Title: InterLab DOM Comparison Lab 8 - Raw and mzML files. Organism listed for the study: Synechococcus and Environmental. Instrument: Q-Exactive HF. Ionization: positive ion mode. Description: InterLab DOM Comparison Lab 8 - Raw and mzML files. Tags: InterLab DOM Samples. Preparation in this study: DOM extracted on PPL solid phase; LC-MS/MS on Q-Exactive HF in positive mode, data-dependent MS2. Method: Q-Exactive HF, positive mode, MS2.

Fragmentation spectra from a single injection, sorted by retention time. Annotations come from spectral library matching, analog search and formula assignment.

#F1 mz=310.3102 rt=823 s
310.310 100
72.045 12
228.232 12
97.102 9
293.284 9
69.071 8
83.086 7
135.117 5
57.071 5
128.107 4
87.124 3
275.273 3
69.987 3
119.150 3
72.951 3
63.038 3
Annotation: Ion formula C20H40NO+; adduct and structure open. May be an in-source fragment. Estimated probability 0.99.
Annotated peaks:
  m/z 57.071 C4H9+
  m/z 69.071 C5H9+
  m/z 72.045 C3H6NO+
  m/z 83.086 C6H11+
  m/z 97.102 C7H13+
  m/z 128.107 C7H14NO+ (C13H26 lost)
  m/z 135.117 C10H15+ (C10H25NO lost)
  m/z 228.232 C14H30NO+ (C6H10 lost)
  m/z 275.273 C20H35+ (H2O + NH3 lost)
  m/z 293.284 C20H37O+ (NH3 lost)
  m/z 310.310 precursor

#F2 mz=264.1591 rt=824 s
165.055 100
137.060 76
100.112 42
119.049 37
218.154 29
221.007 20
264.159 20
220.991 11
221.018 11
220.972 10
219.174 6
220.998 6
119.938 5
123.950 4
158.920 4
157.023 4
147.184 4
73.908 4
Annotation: C15H22NO3+; most likely C15H21NO3 as [M+H]+. No structure assigned. Class: Carboxylic acids and derivatives. Estimated probability 0.96.
Possible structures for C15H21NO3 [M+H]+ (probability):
  0.21 2-(cyclohexylamino)-2-(4-hydroxyphenyl)propanoic acid, CC(NC1CCCCC1)(C(=O)O)c1ccc(O)cc1
  0.79 none of these
Annotated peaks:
  m/z 100.112 C6H14N+ (C9H8O3 lost)
  m/z 119.049 C8H7O+ (C7H15NO2 lost)
  m/z 137.060 C8H9O2+ (C7H13NO lost)
  m/z 165.055 C9H9O3+ (C6H13N lost)
  m/z 218.154 C14H20NO+ (CH2O2 lost)
  m/z 264.159 precursor

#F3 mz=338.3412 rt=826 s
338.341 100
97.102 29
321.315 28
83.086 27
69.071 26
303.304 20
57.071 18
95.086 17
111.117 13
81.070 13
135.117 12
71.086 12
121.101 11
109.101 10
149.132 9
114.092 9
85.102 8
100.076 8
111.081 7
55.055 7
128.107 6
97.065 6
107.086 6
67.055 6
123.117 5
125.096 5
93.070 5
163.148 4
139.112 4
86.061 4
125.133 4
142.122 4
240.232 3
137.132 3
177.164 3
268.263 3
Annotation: C22H43NO, seen as [M+H]+: FA 22:1 amide.
Annotated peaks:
  m/z 55.055 C4H7+
  m/z 57.071 C4H9+
  m/z 67.055 C5H7+
  m/z 69.071 C5H9+
  m/z 71.086 C5H11+
  m/z 81.070 C6H9+
  m/z 83.086 C6H11+
  m/z 85.102 C6H13+
  m/z 86.061 C4H8NO+
  m/z 93.070 C7H9+
  m/z 95.086 C7H11+
  m/z 97.065 C6H9O+
  m/z 97.102 C7H13+
  m/z 100.076 C5H10NO+
  m/z 107.086 C8H11+
  m/z 109.101 C8H13+
  m/z 111.081 C7H11O+
  m/z 111.117 C8H15+
  m/z 114.092 C6H12NO+
  m/z 121.101 C9H13+
  m/z 123.117 C9H15+
  m/z 125.096 C8H13O+
  m/z 125.133 C9H17+
  m/z 128.107 C7H14NO+
  m/z 135.117 C10H15+
  m/z 137.132 C10H17+
  m/z 139.112 C9H15O+ (C13H29N lost)
  m/z 142.122 C8H16NO+ (C14H28 lost)
  m/z 149.132 C11H17+ (C11H27NO lost)
  m/z 163.148 C12H19+ (C10H25NO lost)
  m/z 177.164 C13H21+ (C9H23NO lost)
  m/z 240.232 C15H30NO+ (C7H14 lost)
  m/z 268.263 C17H34NO+ (C5H10 lost)
  m/z 303.304 C22H39+ (H2O + NH3 lost)
  m/z 321.315 C22H41O+ (NH3 lost)
  m/z 338.341 precursor
